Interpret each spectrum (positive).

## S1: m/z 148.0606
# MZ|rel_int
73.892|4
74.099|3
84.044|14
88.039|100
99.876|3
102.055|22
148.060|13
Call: Ion C5H10NO4+, likely [M+H]+ of C5H9NO4; structure open. Class: Carboxylic acids and derivatives. (p = 0.96). tR 367 s.
Candidates for C5H9NO4 [M+H]+, with the chance of each: glutamic acid, NC(CCC(=O)O)C(=O)O (49%); CC(N)(CC(=O)O)C(=O)O (8%); 3-Aminopentanedioic acid, NC(CC(=O)O)CC(=O)O (7%); N-methyl-d-aspartic acid, CNC(CC(=O)O)C(=O)O (3%); other (33%)

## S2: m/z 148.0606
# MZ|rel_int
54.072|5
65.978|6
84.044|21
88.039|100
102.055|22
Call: Ion C5H10NO4+, likely [M+H]+ of C5H9NO4; structure open. Class: Carboxylic acids and derivatives. (p = 0.97). tR 352 s.
Candidates for C5H9NO4 [M+H]+, with the chance of each: glutamic acid, NC(CCC(=O)O)C(=O)O (50%); CC(N)(CC(=O)O)C(=O)O (8%); 3-Aminopentanedioic acid, NC(CC(=O)O)CC(=O)O (7%); N-methyl-d-aspartic acid, CNC(CC(=O)O)C(=O)O (3%); other (32%)

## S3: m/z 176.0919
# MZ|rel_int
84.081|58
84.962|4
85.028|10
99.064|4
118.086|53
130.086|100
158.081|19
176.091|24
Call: Ion C7H14NO4+, likely [M+H]+ of C7H13NO4; structure open. (p = 0.98). tR 388 s.

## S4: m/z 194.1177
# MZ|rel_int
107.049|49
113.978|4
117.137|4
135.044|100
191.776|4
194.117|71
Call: The ion is C11H16NO2+. (p = 0.99). tR 378 s.

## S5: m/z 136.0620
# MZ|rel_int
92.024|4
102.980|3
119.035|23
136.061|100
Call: The ion is C5H6N5+. (p = 1.00). tR 372 s.

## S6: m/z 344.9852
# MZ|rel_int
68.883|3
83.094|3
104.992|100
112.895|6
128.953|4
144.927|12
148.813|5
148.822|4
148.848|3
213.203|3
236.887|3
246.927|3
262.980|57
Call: Not annotated. tR 349 s.

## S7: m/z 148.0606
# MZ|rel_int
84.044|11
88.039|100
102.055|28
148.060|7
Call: Ion C5H10NO4+, likely [M+H]+ of C5H9NO4; structure open. Class: Carboxylic acids and derivatives. (p = 0.97). tR 385 s.
Candidates for C5H9NO4 [M+H]+, with the chance of each: glutamic acid, NC(CCC(=O)O)C(=O)O (50%); CC(N)(CC(=O)O)C(=O)O (8%); 3-Aminopentanedioic acid, NC(CC(=O)O)CC(=O)O (7%); N-methyl-d-aspartic acid, CNC(CC(=O)O)C(=O)O (3%); other (32%)

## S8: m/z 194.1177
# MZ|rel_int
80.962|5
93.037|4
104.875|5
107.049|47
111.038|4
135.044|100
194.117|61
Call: The ion is C11H16NO2+. (p = 0.99). tR 373 s.

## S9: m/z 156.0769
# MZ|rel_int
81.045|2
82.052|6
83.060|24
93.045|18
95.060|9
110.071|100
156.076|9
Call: C6H9N3O2, seen as [M+H]+. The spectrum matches histidine, NC(Cc1cnc[nH]1)C(=O)O (MSI level 2). tR 386 s.

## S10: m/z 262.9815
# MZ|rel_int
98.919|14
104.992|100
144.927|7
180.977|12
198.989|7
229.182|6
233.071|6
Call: No confident match or formula. tR 350 s.

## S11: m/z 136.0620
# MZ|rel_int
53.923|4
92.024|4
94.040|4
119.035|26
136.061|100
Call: The ion is C5H6N5+. (p = 1.00). tR 367 s.

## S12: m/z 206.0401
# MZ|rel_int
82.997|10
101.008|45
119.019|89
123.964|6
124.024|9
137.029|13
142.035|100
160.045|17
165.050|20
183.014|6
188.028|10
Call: Unknown. tR 375 s.

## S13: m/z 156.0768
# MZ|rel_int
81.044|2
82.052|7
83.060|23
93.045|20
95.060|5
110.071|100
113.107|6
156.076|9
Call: Level 2: histidine | C6H9N3O2 | [M+H]+ | NC(Cc1cnc[nH]1)C(=O)O No standard was run, so an isomer is possible. tR 382 s.

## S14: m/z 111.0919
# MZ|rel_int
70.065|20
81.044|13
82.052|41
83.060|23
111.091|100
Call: The ion is C6H11N2+. (p = 1.00). tR 380 s.

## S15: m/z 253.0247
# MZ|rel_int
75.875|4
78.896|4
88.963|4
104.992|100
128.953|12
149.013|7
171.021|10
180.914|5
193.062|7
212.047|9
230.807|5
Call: Not annotated. tR 374 s.

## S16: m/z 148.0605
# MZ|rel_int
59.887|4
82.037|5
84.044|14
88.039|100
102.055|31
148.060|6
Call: Ion C5H10NO4+, likely [M+H]+ of C5H9NO4; structure open. (p = 0.96). tR 357 s.
Candidates for C5H9NO4 [M+H]+, with the chance of each: glutamic acid, NC(CCC(=O)O)C(=O)O (49%); CC(N)(CC(=O)O)C(=O)O (8%); 3-Aminopentanedioic acid, NC(CC(=O)O)CC(=O)O (7%); N-methyl-d-aspartic acid, CNC(CC(=O)O)C(=O)O (3%); other (33%)

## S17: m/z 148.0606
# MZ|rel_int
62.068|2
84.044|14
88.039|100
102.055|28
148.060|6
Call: Ion C5H10NO4+, likely [M+H]+ of C5H9NO4; structure open. Class: Carboxylic acids and derivatives. (p = 0.97). tR 372 s.
Candidates for C5H9NO4 [M+H]+, with the chance of each: glutamic acid, NC(CCC(=O)O)C(=O)O (50%); CC(N)(CC(=O)O)C(=O)O (8%); 3-Aminopentanedioic acid, NC(CC(=O)O)CC(=O)O (7%); N-methyl-d-aspartic acid, CNC(CC(=O)O)C(=O)O (3%); other (32%)

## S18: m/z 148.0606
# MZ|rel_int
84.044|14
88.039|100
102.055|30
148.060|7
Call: Ion C5H10NO4+, likely [M+H]+ of C5H9NO4; structure open. Class: Carboxylic acids and derivatives. (p = 0.97). tR 377 s.
Candidates for C5H9NO4 [M+H]+, with the chance of each: glutamic acid, NC(CCC(=O)O)C(=O)O (50%); CC(N)(CC(=O)O)C(=O)O (8%); 3-Aminopentanedioic acid, NC(CC(=O)O)CC(=O)O (7%); N-methyl-d-aspartic acid, CNC(CC(=O)O)C(=O)O (3%); other (32%)

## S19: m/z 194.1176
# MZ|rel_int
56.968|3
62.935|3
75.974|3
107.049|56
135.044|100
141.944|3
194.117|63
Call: The ion is C11H16NO2+. (p = 1.00). tR 383 s.

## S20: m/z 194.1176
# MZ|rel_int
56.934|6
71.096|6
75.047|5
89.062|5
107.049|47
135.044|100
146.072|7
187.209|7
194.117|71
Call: The ion is C11H16NO2+. (p = 0.99). tR 362 s.

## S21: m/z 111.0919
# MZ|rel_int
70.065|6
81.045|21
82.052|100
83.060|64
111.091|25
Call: The ion is C6H11N2+. (p = 1.00). tR 388 s.

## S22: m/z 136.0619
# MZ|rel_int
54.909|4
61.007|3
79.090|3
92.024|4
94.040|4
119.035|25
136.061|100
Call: The ion is C5H6N5+. (p = 1.00). tR 383 s.

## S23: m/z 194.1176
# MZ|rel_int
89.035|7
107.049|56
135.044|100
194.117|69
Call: The ion is C11H16NO2+. (p = 1.00). tR 357 s.

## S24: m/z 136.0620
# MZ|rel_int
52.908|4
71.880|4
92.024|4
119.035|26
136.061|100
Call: The ion is C5H6N5+. (p = 1.00). tR 351 s.

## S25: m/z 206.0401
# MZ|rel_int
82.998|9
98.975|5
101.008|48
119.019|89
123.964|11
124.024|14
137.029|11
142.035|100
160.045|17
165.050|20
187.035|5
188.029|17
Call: Unknown. tR 371 s.

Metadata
MS platform: Thermo Fusion
Method: positive ion mode
Run type: standard
Material: metabolite standards
Study: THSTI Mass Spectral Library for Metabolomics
